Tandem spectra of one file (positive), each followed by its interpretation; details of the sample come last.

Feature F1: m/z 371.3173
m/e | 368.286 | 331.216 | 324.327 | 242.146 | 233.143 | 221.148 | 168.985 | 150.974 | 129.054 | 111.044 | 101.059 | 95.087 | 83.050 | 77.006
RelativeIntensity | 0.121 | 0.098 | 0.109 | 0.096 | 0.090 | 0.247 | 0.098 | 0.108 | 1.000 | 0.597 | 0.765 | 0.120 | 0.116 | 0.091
label | - | - | - | - | - | - | - | - | C6H9O3+ | C6H7O2+ | C5H9O2+ | - | C5H7O+ | -
Call: Ion formula C22H43O4+; adduct and structure open. Retention time: 361 s.

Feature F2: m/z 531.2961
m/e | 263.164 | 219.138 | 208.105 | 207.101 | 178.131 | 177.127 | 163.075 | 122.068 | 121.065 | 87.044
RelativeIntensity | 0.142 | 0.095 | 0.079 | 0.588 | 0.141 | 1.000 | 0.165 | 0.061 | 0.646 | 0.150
label | C16H23O3+ | C14H19O2+ | - | C12H15O3+ | - | C12H17O+ | C10H11O2+ | - | C8H9O+ | C4H7O2+
Call: Ion formula C30H43O8+; adduct and structure open. Class: Benzene and substituted derivatives. Retention time: 385 s.

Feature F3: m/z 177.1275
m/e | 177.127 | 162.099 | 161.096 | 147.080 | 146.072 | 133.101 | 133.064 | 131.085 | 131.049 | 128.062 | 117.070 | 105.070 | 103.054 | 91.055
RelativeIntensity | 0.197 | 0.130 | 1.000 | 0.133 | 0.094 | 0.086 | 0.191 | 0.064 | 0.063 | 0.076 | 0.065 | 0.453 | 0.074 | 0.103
label | precursor | - | C11H13O+ | C10H11O+ | - | C10H13+ | C9H9O+ | C10H11+ | - | - | C9H9+ | C8H9+ | C8H7+ | C7H7+
Call: Ion formula C12H17O+; adduct and structure open. Retention time: 389 s.
Chance of each structure for C12H16O [M+H]+: 1-(4-tert-butylphenyl)ethanone, CC(=O)c1ccc(C(C)(C)C)cc1 (0.21); something else (0.79)

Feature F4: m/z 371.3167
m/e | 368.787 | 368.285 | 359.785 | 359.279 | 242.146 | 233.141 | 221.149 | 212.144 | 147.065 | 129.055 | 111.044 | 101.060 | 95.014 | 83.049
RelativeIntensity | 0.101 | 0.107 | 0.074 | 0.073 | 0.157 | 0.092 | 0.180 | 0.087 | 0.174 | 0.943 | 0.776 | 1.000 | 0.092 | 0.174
label | - | - | - | - | - | - | - | - | C6H11O4+ | C6H9O3+ | C6H7O2+ | C5H9O2+ | C5H3O2+ | C5H7O+
Call: Ion formula C22H43O4+; adduct and structure open. Retention time: 407 s.

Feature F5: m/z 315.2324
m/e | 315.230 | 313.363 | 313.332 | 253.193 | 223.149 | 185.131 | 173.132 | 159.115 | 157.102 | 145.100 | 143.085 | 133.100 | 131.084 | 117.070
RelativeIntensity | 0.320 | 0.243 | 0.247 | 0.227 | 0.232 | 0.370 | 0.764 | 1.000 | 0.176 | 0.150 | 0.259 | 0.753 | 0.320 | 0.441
label | precursor | - | - | C19H25+ | - | C14H17+ | C13H17+ | C12H15+ | C12H13+ | C11H13+ | C11H11+ | C10H13+ | C10H11+ | C9H9+
Call: Likely formula C21H30O2 ([M+H]+, ion C21H31O2+). Class: Prenol lipids. Retention time: 468 s.
Chance of each structure for C21H30O2 [M+H]+: Methyl dehydroabietate, COC(=O)C1(C)CCCC2(C)c3ccc(C(C)C)cc3CCC12 (0.45); something else (0.55)

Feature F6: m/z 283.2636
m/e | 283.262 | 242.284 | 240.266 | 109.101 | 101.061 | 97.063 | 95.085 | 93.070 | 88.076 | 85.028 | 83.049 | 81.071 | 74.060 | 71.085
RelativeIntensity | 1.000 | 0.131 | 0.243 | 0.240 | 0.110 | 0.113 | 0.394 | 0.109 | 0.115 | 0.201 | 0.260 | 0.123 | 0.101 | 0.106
label | precursor | - | - | C8H13+ | C5H9O2+ | C6H9O+ | C7H11+ | C7H9+ | - | C4H5O2+ | C5H7O+ | - | - | C5H11+
Call: Ion formula C18H35O2+; adduct and structure open. Retention time: 493 s.

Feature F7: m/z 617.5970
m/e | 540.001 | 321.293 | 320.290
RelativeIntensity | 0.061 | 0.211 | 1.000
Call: Ion formula C38H78N2NaO2+; adduct and structure open. Retention time: 527 s.

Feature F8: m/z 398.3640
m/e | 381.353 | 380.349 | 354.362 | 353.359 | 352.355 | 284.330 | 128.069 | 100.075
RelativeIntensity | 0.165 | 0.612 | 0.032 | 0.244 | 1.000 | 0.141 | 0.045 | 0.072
label | - | C24H46NO2+ | - | - | C23H46NO+ | C19H42N+ | C6H10NO2+ | C5H10NO+
Call: Likely formula C24H47NO3 ([M+H]+, ion C24H48NO3+). Class: Fatty Acyls. Retention time: 529 s.
Chance of each structure for C24H47NO3 [M+H]+: CCCCCCCCCCCCCCCCCCN(C)C(=O)CCCC(=O)O (in silico) (0.23); something else (0.77)

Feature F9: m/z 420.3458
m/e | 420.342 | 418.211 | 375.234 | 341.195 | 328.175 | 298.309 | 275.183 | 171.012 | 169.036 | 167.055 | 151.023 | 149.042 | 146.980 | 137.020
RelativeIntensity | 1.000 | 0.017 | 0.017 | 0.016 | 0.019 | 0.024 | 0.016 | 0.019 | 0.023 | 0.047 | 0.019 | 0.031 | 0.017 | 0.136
label | precursor | - | - | - | - | C19H40NO+ | - | - | - | - | - | - | - | C5H6NaO3+
Call: Likely formula C24H47NO3 ([M+Na]+, ion C24H47NNaO3+). Class: Fatty Acyls. Another ion of the same compound would help confirm this. Retention time: 530 s.

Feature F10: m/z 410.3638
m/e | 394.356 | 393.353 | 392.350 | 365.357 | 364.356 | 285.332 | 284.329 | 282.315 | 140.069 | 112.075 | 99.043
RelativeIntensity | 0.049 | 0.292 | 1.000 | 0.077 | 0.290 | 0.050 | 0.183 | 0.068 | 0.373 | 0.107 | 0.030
label | - | - | C25H46NO2+ | - | C24H46NO+ | - | C19H42N+ | C19H40N+ | C7H10NO2+ | C6H10NO+ | -
Call: Likely formula C25H47NO3 ([M+H]+, ion C25H48NO3+). Retention time: 541 s.

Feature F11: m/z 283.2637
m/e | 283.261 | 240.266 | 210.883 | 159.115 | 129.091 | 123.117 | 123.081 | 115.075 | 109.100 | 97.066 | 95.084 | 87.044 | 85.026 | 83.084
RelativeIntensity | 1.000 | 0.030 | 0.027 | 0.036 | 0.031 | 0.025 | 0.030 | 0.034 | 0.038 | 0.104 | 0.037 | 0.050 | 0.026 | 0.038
label | precursor | - | - | - | C7H13O2+ | C9H15+ | C8H11O+ | C6H11O2+ | C8H13+ | C6H9O+ | C7H11+ | C4H7O2+ | C4H5O2+ | C6H11+
Call: Ion formula C18H35O2+; adduct and structure open. Retention time: 546 s.
Chance of each structure: methyl 9-hydroxyheptadecanoate, CCCCCCCCC(O)CCCCCCCC(=O)OC as [M+H-H2O]+ (0.17); 5-tetradecyloxolan-2-one, CCCCCCCCCCCCCCC1CCC(=O)O1 as [M+H]+ (0.08); something else (0.75)

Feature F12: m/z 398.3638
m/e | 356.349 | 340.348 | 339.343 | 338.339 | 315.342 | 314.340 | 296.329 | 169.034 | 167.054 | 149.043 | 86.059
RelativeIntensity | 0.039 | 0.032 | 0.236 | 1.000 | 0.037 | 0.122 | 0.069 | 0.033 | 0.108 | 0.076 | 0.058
label | - | - | - | C22H44NO+ | - | C20H44NO+ | C20H42N+ | - | - | - | C4H8NO+
Call: Ion formula C24H48NO3+; adduct and structure open. Retention time: 561 s.

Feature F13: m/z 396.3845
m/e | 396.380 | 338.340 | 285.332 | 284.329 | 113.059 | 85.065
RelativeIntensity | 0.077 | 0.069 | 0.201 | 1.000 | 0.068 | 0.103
label | precursor | C22H44NO+ | - | C19H42N+ | C6H9O2+ | C5H9O+
Call: Likely formula C25H49NO2 ([M+H]+, ion C25H50NO2+). Class: Fatty Acyls. Retention time: 565 s.
Chance of each structure for C25H49NO2 [M+H]+: CCCCCCCCCCCCCCCCCCCNC(=O)CCCC(C)=O (in silico) (0.16); something else (0.84)

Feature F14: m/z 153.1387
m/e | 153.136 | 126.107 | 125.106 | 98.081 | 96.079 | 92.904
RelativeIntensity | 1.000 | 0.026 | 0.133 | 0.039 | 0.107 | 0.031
label | precursor | - | C7H13N2+ | - | C6H10N+ | -
Call: Ion formula C9H17N2+; adduct and structure open. Retention time: 655 s.

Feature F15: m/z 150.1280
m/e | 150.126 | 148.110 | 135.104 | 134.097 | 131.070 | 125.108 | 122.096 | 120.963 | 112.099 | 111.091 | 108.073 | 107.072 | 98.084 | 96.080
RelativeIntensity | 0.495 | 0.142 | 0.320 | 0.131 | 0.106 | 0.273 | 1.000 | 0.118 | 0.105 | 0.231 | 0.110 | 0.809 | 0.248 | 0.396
label | precursor | - | - | C9H12N+ | - | - | C8H12N+ | - | - | - | - | - | - | C6H10N+
Call: Ion formula C10H16N+; adduct and structure open. Retention time: 731 s.

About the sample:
MS platform: maXis
Run type: blank
